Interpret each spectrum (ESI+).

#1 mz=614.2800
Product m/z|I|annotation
69.0341|0.07|C4H5O+
81.0340|0.17|C5H5O+
85.0288|0.08|C4H5O2+
97.0287|0.10|C5H5O2+
105.0337|1.00|C7H5O+
109.0286|0.09|C6H5O2+
123.0440|0.09|C7H7O2+
127.0389|0.07|C6H7O3+
249.0751|0.20|C13H13O5+
267.0856|0.18|C13H15O6+
What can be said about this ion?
C29H44NO13+; most likely C29H40O13 as [M+NH4]+. No structure assigned. Collision energy 27.5.

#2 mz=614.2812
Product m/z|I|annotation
81.0340|0.17|C5H5O+
81.0704|0.11|C6H9+
85.0289|0.09|C4H5O2+
97.0286|0.11|C5H5O2+
105.0337|1.00|C7H5O+
109.0285|0.09|C6H5O2+
123.0440|0.11|C7H7O2+
151.1118|0.09|C10H15O+
249.0753|0.21|C13H13O5+
267.0857|0.24|C13H15O6+
Which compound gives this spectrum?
C29H44NO13+; most likely C29H40O13 as [M+NH4]+. No structure assigned. Collision energy 27.5.

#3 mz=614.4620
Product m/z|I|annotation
67.0549|0.72|C5H7+
69.0706|0.32|C5H9+
81.0340|1.00|C5H5O+
81.0704|0.81|C6H9+
91.0545|0.35|C7H7+
95.0858|0.51|C7H11+
267.1584|0.75|C15H23O4+
337.2732|0.62|C21H37O3+
529.3867|0.65|
547.3988|0.36|C33H55O6+ (loss of CH9NO2)
Annotation?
C34H64NO8+; most likely C34H60O8 as [M+NH4]+. No structure assigned. Collision energy 27.5.

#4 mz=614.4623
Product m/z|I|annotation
67.0549|0.61|C5H7+
81.0340|1.00|C5H5O+
81.0704|0.64|C6H9+
83.0861|0.30|C6H11+
91.0546|0.31|C7H7+
95.0858|0.51|C7H11+
267.1584|0.79|C15H23O4+
337.2728|0.62|C21H37O3+
529.3873|0.66|C33H53O5+ (loss of CH11NO3)
547.3986|0.36|C33H55O6+ (loss of CH9NO2)
Annotation?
C34H64NO8+; most likely C34H60O8 as [M+NH4]+. No structure assigned. Collision energy 27.5.

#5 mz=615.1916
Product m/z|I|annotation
91.0546|0.06|C7H7+
119.0492|0.16|C8H7O+
147.0439|1.00|C9H7O2+
309.0962|0.07|C15H17O7+
Which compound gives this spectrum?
Composition C27H35O16+; not identified further. Collision energy 27.5.

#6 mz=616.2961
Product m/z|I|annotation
79.0547|0.09|C6H7+
81.0339|0.15|C5H5O+
85.0288|0.09|C4H5O2+
93.0702|0.21|C7H9+
105.0337|1.00|C7H5O+
107.0857|0.20|C8H11+
109.0285|0.10|C6H5O2+
123.0440|0.10|C7H7O2+
249.0750|0.22|
267.0857|0.25|C13H15O6+
Annotation?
C29H46NO13+; most likely C29H42O13 as [M+NH4]+. No structure assigned. Collision energy 27.5.

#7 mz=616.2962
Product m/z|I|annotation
81.0340|0.14|C5H5O+
85.0289|0.09|C4H5O2+
93.0702|0.16|C7H9+
97.0287|0.09|C5H5O2+
105.0337|1.00|C7H5O+
107.0857|0.15|C8H11+
109.0286|0.09|C6H5O2+
123.0441|0.10|C7H7O2+
249.0752|0.20|C13H13O5+
267.0857|0.20|C13H15O6+
Which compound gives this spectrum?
C29H46NO13+; most likely C29H42O13 as [M+NH4]+. No structure assigned. Collision energy 27.5.

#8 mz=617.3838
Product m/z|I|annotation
91.0546|0.20|C7H7+
95.0859|0.16|C7H11+
105.0702|0.16|C8H9+
107.0494|0.16|C7H7O+
107.0857|0.19|C8H11+
119.0492|0.34|C8H7O+
119.0856|0.21|C9H11+
123.0441|0.20|C7H7O2+
145.1010|0.16|C11H13+
147.0439|1.00|C9H7O2+
Annotation?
C39H53O6+; most likely C39H52O6 as [M+H]+. No structure assigned. Class: Prenol lipids. Collision energy 27.5.
Ranked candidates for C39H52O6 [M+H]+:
  CC1(C(=O)O)CCC2(C)CCC3(C)C(=CC(=O)C4C5(C)CCC(OC(=O)C=Cc6ccc(O)cc6)C(C)(C)C5CCC43C)C2C1 (in silico): 11%
  something else: 89%

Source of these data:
Species named by the depositors: Prunus persica
Acquired on: Q Exactive
Study: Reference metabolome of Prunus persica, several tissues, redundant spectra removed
